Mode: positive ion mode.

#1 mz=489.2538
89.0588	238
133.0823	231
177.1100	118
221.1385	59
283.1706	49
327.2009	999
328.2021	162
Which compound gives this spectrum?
Ion formula C20H41O13+; adduct and structure open. This ion alone may not settle the call. Elutes at 146 s.

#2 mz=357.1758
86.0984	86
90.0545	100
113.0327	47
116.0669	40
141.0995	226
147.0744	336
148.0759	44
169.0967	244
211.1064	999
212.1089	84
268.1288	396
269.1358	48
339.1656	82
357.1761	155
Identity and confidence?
C15H25N4O6+; most likely C15H24N4O6 as [M+H]+. No structure assigned. Likely class: Carboxylic acids and derivatives. Elutes at 148 s.
Candidates for C15H24N4O6 [M+H]+, with the chance of each: CC(C)CC1NC(=O)C(CC(=O)NCC(=O)NC(C)C(=O)O)NC1=O (in silico), p=0.13; other, p=0.87

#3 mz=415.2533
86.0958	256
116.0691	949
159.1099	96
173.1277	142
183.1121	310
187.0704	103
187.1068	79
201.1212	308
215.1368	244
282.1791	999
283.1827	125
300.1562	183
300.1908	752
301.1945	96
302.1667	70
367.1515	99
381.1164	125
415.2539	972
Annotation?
C19H35N4O6+; most likely C19H34N4O6 as [M+H]+. No structure assigned. Likely class: Polypeptides. Elutes at 152 s.
Candidates for C19H34N4O6 [M+H]+, with the chance of each: CC(C)CC(N)C(=O)NC(CO)C(=O)NC(C(=O)N1CCCC1C(=O)O)C(C)C (in silico), p=0.12; CCC(C)C(N)C(=O)NC(CO)C(=O)NC(C(=O)N1CCCC1C(=O)O)C(C)C (in silico), p=0.07; other, p=0.81

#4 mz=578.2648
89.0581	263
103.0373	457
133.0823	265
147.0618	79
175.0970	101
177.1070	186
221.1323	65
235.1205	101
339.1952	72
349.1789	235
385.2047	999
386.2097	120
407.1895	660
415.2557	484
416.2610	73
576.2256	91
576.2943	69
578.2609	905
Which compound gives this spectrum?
Ion formula C22H44NO16+; adduct and structure open. Elutes at 156 s.

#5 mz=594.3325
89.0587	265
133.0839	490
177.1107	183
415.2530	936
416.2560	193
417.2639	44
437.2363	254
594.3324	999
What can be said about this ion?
C24H52NO15+; most likely C24H48O15 as [M+NH4]+. No structure assigned. Likely class: Organooxygen compounds. Elutes at 157 s.
Candidates for C24H48O15 [M+NH4]+, with the chance of each: OCCOCCOCCOCCOCCOCCOCCOCCOCCOC1OC(CO)C(O)C(O)C1O (in silico), p=0.21; other, p=0.79

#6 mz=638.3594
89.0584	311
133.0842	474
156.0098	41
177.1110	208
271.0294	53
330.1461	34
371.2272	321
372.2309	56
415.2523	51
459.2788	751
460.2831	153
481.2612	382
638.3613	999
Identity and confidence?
C26H56NO16+; most likely C26H52O16 as [M+NH4]+. No structure assigned. Likely class: Organooxygen compounds. Elutes at 164 s.
Candidates for C26H52O16 [M+NH4]+, with the chance of each: OCCOCCOCCOCCOCCOCCOCCOCCOCCOCCOC1OC(CO)C(O)C(O)C1O (in silico), p=0.21; other, p=0.79

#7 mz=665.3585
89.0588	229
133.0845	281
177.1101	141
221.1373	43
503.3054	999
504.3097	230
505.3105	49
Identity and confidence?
C28H57O17+; most likely C28H56O17 as [M+H]+. No structure assigned. Likely class: Organooxygen compounds. Elutes at 169 s.
Candidates for C28H56O17 [M+H]+, with the chance of each: OCCOCCOCCOCCOCCOCCOCCOCCOCCOCCOCCOC1OC(CO)C(O)C(O)C1O (in silico), p=0.22; other, p=0.78

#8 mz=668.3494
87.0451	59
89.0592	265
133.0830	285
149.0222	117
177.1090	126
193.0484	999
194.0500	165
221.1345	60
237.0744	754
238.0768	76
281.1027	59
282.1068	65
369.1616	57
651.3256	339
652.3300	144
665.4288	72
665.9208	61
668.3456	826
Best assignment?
C30H54NO15+; most likely C30H50O15 as [M+NH4]+. No structure assigned. Likely class: Benzene and substituted derivatives. Elutes at 226 s.

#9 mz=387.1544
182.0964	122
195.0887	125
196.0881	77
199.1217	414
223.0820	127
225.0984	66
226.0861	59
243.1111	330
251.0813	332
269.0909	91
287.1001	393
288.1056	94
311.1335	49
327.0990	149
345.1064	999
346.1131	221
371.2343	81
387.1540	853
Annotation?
C20H23N2O6+; most likely C20H22N2O6 as [M+H]+. No structure assigned. Likely class: Benzene and substituted derivatives. Elutes at 228 s.

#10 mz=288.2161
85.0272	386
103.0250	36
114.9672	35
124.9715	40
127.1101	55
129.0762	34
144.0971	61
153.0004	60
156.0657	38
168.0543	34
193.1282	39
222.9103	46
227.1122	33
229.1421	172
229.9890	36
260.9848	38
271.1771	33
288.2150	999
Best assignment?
Ion formula C15H30NO4+; adduct and structure open. Likely class: Fatty Acyls. Elutes at 233 s.

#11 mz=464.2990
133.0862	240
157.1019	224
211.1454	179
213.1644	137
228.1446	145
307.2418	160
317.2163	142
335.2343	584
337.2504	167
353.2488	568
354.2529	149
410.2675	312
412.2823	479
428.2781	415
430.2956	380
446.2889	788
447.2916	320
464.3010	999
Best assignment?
Ion formula probably C26H42NO6+. Likely class: Steroids and steroid derivatives. Elutes at 244 s.

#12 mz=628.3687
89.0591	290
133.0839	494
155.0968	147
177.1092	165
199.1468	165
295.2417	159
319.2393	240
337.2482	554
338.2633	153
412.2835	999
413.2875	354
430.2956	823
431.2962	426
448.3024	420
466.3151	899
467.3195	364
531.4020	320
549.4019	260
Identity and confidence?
C32H54NO11+; most likely C32H53NO11 as [M+H]+. No structure assigned. Likely class: Steroids and steroid derivatives. Elutes at 245 s.
Candidates for C32H53NO11 [M+H]+, with the chance of each: CC(CCC(=O)NCC(=O)O)C1CCC2C3C(O)CC4CC(OC5OC(CO)C(O)C(O)C5O)CCC4(C)C3CC(O)C12C (in silico), p=0.08; CC(CCC(=O)NCC(=O)O)C1CCC2C3C(O)CC4CC(O)CCC4(C)C3CC(OC3OC(CO)C(O)C(O)C3O)C12C (in silico), p=0.05; CC(CCC(=O)NCC(=O)O)C1CCC2C3C(OC4OC(CO)C(O)C(O)C4O)CC4CC(O)CCC4(C)C3CC(O)C12C (in silico), p=0.03; other, p=0.84

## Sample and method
Species: Homo sapiens
MS platform: maXis impact HD
Extract: 90% ethanol-water
Material: stool (fecal swab)
Method: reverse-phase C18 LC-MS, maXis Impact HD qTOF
Project: American Gut Phase 1 - Metabolomics
